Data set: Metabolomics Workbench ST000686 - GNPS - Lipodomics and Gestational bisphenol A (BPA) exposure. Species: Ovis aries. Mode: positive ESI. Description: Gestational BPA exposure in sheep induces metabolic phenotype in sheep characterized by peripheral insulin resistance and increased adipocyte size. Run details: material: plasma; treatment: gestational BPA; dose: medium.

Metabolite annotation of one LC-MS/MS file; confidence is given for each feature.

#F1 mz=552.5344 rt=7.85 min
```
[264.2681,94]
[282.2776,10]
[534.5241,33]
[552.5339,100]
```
Level 3: Cer 18:1;O2/17:0 | C35H69NO3 | [M+H]+. Double-bond positions are not determined.
Annotated peaks: 552.5339: C35H70NO3+ precursor; 534.5241: C35H68NO2+; 282.2776: C18H36NO+; 264.2681: C18H34N+

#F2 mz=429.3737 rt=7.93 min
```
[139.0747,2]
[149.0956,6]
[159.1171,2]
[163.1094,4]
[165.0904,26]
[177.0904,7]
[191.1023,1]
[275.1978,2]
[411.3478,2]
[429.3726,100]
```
Ion formula C29H49O2+; adduct and structure open. Class: Prenol lipids.
Possible structures for C29H48O2 [M+H]+ (probability): Cc1c(C)c2c(c(C)c1O)CCC(C)(C=CCC(C)CCCC(C)CCCC(C)C)O2 26%; something else 74%
Annotated peaks: 429.3726: C29H49O2+ precursor; 177.0904: C11H13O2+; 165.0904: C10H13O2+; 159.1171: C12H15+; 149.0956: C10H13O+; 139.0747: C8H11O2+

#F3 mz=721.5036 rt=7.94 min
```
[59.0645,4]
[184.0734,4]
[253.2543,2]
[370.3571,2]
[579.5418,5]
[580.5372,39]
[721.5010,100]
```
Not annotated.

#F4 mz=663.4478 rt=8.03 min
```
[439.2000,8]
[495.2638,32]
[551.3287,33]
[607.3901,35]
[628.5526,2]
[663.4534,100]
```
Tris(2,4-di-tert-butylphenyl)phosphate, CC(C)(C)c1ccc(OP(=O)(Oc2ccc(C(C)(C)C)cc2C(C)(C)C)Oc2ccc(C(C)(C)C)cc2C(C)(C)C)c(C(C)(C)C)c1 or a close isomer (C42H63O4P, [M+H]+). Class: Organic phosphoric acids and derivatives.
Possible structures for C42H63O4P [M+H]+ (probability): Tris(2,4-di-tert-butylphenyl)phosphate, CC(C)(C)c1ccc(OP(=O)(Oc2ccc(C(C)(C)C)cc2C(C)(C)C)Oc2ccc(C(C)(C)C)cc2C(C)(C)C)c(C(C)(C)C)c1 47%; something else 53%
Annotated peaks: 663.4534: C42H64O4P+ precursor; 607.3901: C38H56O4P+; 551.3287: C34H48O4P+; 495.2638: C30H40O4P+; 439.2000: C26H32O4P+

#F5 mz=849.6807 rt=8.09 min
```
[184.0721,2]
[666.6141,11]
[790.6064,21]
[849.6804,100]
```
[M+Na]+ of SM 43:2;O2, C48H95N2O6P.
Annotated peaks: 849.6804: C48H95N2NaO6P+ precursor; 790.6064: C45H86NNaO6P+

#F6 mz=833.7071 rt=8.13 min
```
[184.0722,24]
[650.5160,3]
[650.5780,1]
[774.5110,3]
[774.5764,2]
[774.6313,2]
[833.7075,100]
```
C47H98N2O7P+; most likely C47H97N2O7P as [M+H]+. No structure assigned.
Annotated peaks: 833.7075: C47H98N2O7P+ precursor; 774.6313: C44H89NO7P+; 184.0722: C5H15NO4P+

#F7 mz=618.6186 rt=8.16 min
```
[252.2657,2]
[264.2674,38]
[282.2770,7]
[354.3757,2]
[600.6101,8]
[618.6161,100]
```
Cer 18:1;O2/23:0, C41H81NO3, [M+H-H2O]+; ceramide by its class-specific fragments.
Annotated peaks: 618.6161: C41H80NO2+ precursor; 600.6101: C41H78NO+; 282.2770: C18H36NO+; 264.2674: C18H34N+

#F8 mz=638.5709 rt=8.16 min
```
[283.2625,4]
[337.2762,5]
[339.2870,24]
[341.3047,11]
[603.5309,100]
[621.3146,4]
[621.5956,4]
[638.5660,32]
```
Level 3: DG 36:2 | C39H72O5 | [M+NH4]+. Only the total of carbons and double bonds is known.
Annotated peaks: 638.5660: C39H76NO5+ precursor; 603.5309: C39H71O4+; 341.3047: C21H41O3+; 339.2870: C21H39O3+; 283.2625: C18H35O2+

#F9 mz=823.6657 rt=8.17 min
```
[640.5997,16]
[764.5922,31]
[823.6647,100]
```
[M+Na]+ of SM 41:1;O2, C46H93N2O6P.
Annotated peaks: 823.6647: C46H93N2NaO6P+ precursor; 764.5922: C43H84NNaO6P+

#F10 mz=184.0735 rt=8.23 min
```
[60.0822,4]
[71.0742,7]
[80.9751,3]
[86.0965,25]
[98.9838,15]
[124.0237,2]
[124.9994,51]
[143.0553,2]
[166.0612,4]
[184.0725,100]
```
Ion formula C5H15NO4P+; adduct and structure open.
Annotated peaks: 184.0725: C5H15NO4P+ precursor; 166.0612: C5H13NO3P+; 124.9994: C2H6O4P+; 98.9838: H4O4P+; 86.0965: C5H12N+

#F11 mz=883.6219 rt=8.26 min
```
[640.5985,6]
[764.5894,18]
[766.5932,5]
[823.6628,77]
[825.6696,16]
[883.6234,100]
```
Unassigned.

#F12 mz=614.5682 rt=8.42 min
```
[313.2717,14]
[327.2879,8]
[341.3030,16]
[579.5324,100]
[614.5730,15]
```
C37H72O5, [M+NH4]+: DG 34:0 or an isomer (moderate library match). Compound class: diacylglycerol.
Annotated peaks: 614.5730: C37H76NO5+ precursor; 579.5324: C37H71O4+; 341.3030: C21H41O3+; 327.2879: C20H39O3+; 313.2717: C19H37O3+

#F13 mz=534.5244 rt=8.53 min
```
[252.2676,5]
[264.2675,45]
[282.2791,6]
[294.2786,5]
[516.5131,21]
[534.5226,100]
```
Fragments are those of a ceramide. Mass fits Cer 18:1;O2/17:0, C35H69NO3, as [M+H-H2O]+. Double-bond positions are not determined.
Annotated peaks: 534.5226: C35H68NO2+ precursor; 516.5131: C35H66NO+; 294.2786: C19H36NO+; 282.2791: C18H36NO+; 264.2675: C18H34N+; 252.2676: C17H34N+

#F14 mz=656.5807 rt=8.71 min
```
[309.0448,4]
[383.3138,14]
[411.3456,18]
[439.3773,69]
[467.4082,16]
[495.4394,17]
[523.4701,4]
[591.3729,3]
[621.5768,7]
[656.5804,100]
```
triacylglycerol; TG 36:0; C39H74O6; [M+NH4]+.
Annotated peaks: 656.5804: C39H78NO6+ precursor; 523.4701: C33H63O4+; 495.4394: C31H59O4+; 467.4082: C29H55O4+; 439.3773: C27H51O4+; 411.3456: C25H47O4+; 383.3138: C23H43O4+

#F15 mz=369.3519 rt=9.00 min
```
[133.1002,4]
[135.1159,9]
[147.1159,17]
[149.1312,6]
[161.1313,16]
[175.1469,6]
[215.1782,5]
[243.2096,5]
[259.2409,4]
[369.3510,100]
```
Ion formula C27H45+; adduct and structure open. Class: Steroids and steroid derivatives.
Annotated peaks: 369.3510: C27H45+ precursor; 259.2409: C19H31+; 243.2096: C18H27+; 215.1782: C16H23+; 175.1469: C13H19+; 161.1313: C12H17+; 149.1312: C11H17+; 147.1159: C11H15+; 135.1159: C10H15+; 133.1002: C10H13+

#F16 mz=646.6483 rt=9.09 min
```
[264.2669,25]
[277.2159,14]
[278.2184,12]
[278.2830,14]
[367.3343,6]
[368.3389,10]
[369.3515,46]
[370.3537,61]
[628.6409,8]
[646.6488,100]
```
Lipid: Cer 43:1;O2 (C43H85NO3, [M+H-H2O]+).
Annotated peaks: 646.6488: C43H84NO2+ precursor; 628.6409: C43H82NO+; 278.2830: C19H36N+; 277.2159: C18H29O2+; 264.2669: C18H34N+

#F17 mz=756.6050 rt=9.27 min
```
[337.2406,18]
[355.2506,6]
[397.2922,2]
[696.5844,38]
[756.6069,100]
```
Unknown.

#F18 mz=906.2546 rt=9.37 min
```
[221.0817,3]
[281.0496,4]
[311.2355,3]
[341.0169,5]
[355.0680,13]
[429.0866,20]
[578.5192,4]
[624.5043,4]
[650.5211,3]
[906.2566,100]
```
No confident match or formula.

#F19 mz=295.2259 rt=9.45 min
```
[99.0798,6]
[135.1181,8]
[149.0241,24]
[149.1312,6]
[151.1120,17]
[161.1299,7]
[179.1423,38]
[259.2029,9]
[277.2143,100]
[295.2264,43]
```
C18H31O3+; most likely C18H30O3 as [M+H]+. No structure assigned.
Annotated peaks: 295.2264: C18H31O3+ precursor; 277.2143: C18H29O2+; 179.1423: C12H19O+; 151.1120: C10H15O+; 149.1312: C11H17+; 99.0798: C6H11O+

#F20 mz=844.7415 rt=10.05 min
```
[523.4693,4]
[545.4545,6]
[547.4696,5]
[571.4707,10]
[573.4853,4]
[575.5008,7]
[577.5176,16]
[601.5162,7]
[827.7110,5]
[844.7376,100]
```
Level 3: TG 50:4 | C53H94O6 | [M+NH4]+.
Annotated peaks: 844.7376: C53H98NO6+ precursor; 827.7110: C53H95O6+; 601.5162: C39H69O4+; 577.5176: C37H69O4+; 575.5008: C37H67O4+; 573.4853: C37H65O4+; 571.4707: C37H63O4+; 547.4696: C35H63O4+; 545.4545: C35H61O4+; 523.4693: C33H63O4+

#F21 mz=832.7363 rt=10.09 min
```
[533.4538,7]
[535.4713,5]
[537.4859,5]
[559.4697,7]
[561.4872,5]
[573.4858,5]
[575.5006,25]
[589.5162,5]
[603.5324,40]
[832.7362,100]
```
[M+NH4]+ of TG 49:3, C52H94O6 (rule-based lipid annotation). Sum composition; the individual chains are not resolved.
Annotated peaks: 832.7362: C52H98NO6+ precursor; 603.5324: C39H71O4+; 589.5162: C38H69O4+; 575.5006: C37H67O4+; 573.4858: C37H65O4+; 561.4872: C36H65O4+; 559.4697: C36H63O4+; 537.4859: C34H65O4+; 535.4713: C34H63O4+; 533.4538: C34H61O4+

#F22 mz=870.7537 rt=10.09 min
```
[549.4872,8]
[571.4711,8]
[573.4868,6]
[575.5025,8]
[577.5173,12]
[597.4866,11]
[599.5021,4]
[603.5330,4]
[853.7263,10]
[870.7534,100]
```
[M+NH4]+ of TG 52:5, C55H96O6 (rule-based lipid annotation). Only the total of carbons and double bonds is known.
Annotated peaks: 870.7534: C55H100NO6+ precursor; 853.7263: C55H97O6+; 603.5330: C39H71O4+; 599.5021: C39H67O4+; 597.4866: C39H65O4+; 577.5173: C37H69O4+; 575.5025: C37H67O4+; 573.4868: C37H65O4+; 571.4711: C37H63O4+; 549.4872: C35H65O4+

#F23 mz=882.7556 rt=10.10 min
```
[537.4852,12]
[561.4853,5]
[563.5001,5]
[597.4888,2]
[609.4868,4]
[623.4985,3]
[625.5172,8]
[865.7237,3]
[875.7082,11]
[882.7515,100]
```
triacylglycerol; TG 53:6; C56H96O6; [M+NH4]+. Only the total of carbons and double bonds is known.
Annotated peaks: 882.7515: C56H100NO6+ precursor; 865.7237: C56H97O6+; 625.5172: C41H69O4+; 623.4985: C41H67O4+; 609.4868: C40H65O4+; 597.4888: C39H65O4+; 563.5001: C36H67O4+; 561.4853: C36H65O4+; 537.4852: C34H65O4+

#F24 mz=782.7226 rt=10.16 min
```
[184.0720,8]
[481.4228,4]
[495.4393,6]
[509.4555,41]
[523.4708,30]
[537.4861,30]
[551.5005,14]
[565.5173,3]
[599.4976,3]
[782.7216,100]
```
[M+NH4]+ of TG 45:0, C48H92O6 (rule-based lipid annotation). Sum composition; the individual chains are not resolved.
Annotated peaks: 782.7216: C48H96NO6+ precursor; 565.5173: C36H69O4+; 551.5005: C35H67O4+; 537.4861: C34H65O4+; 523.4708: C33H63O4+; 509.4555: C32H61O4+; 495.4393: C31H59O4+; 481.4228: C30H57O4+

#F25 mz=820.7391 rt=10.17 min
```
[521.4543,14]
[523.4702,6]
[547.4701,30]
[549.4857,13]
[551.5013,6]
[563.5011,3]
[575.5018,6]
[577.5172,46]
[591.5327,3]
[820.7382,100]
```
triacylglycerol; TG 48:2; C51H94O6; [M+NH4]+.
Annotated peaks: 820.7382: C51H98NO6+ precursor; 591.5327: C38H71O4+; 577.5172: C37H69O4+; 575.5018: C37H67O4+; 563.5011: C36H67O4+; 551.5013: C35H67O4+; 549.4857: C35H65O4+; 547.4701: C35H63O4+; 523.4702: C33H63O4+; 521.4543: C33H61O4+

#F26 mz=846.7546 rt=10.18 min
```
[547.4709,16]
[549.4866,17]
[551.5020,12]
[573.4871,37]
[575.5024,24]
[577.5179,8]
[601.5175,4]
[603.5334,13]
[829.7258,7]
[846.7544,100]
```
Lipid: TG 50:3 (C53H96O6, [M+NH4]+). Sum composition; the individual chains are not resolved.
Annotated peaks: 846.7544: C53H100NO6+ precursor; 829.7258: C53H97O6+; 603.5334: C39H71O4+; 601.5175: C39H69O4+; 577.5179: C37H69O4+; 575.5024: C37H67O4+; 573.4871: C37H65O4+; 551.5020: C35H67O4+; 549.4866: C35H65O4+; 547.4709: C35H63O4+

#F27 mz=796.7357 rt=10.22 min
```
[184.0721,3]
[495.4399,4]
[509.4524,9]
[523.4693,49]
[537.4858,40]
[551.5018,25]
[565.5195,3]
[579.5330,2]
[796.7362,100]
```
Level 3: TG 46:0 | C49H94O6 | [M+NH4]+.
Annotated peaks: 796.7362: C49H98NO6+ precursor; 579.5330: C37H71O4+; 565.5195: C36H69O4+; 551.5018: C35H67O4+; 537.4858: C34H65O4+; 523.4693: C33H63O4+; 509.4524: C32H61O4+; 495.4399: C31H59O4+

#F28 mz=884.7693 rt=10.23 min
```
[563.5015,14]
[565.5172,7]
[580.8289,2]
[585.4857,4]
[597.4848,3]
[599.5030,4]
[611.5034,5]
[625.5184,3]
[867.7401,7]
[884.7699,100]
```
[M+NH4]+ of TG 53:5, C56H98O6 (rule-based lipid annotation).
Annotated peaks: 884.7699: C56H102NO6+ precursor; 867.7401: C56H99O6+; 625.5184: C41H69O4+; 611.5034: C40H67O4+; 599.5030: C39H67O4+; 597.4848: C39H65O4+; 585.4857: C38H65O4+; 565.5172: C36H69O4+; 563.5015: C36H67O4+

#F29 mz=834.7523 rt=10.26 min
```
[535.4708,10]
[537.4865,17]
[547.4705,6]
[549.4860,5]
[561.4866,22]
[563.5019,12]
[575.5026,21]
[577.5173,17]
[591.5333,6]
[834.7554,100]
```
Lipid: TG 49:2 (C52H96O6, [M+NH4]+). Sum composition; the individual chains are not resolved.
Annotated peaks: 834.7554: C52H100NO6+ precursor; 591.5333: C38H71O4+; 577.5173: C37H69O4+; 575.5026: C37H67O4+; 563.5019: C36H67O4+; 561.4866: C36H65O4+; 549.4860: C35H65O4+; 547.4705: C35H63O4+; 537.4865: C34H65O4+; 535.4708: C34H63O4+

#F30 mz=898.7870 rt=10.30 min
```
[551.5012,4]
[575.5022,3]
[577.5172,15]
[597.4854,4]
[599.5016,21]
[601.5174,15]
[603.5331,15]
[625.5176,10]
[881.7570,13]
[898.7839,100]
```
[M+NH4]+ of TG 54:5, C57H100O6 (rule-based lipid annotation). Sum composition; the individual chains are not resolved.
Annotated peaks: 898.7839: C57H104NO6+ precursor; 881.7570: C57H101O6+; 625.5176: C41H69O4+; 603.5331: C39H71O4+; 601.5174: C39H69O4+; 599.5016: C39H67O4+; 597.4854: C39H65O4+; 577.5172: C37H69O4+; 575.5022: C37H67O4+; 551.5012: C35H67O4+
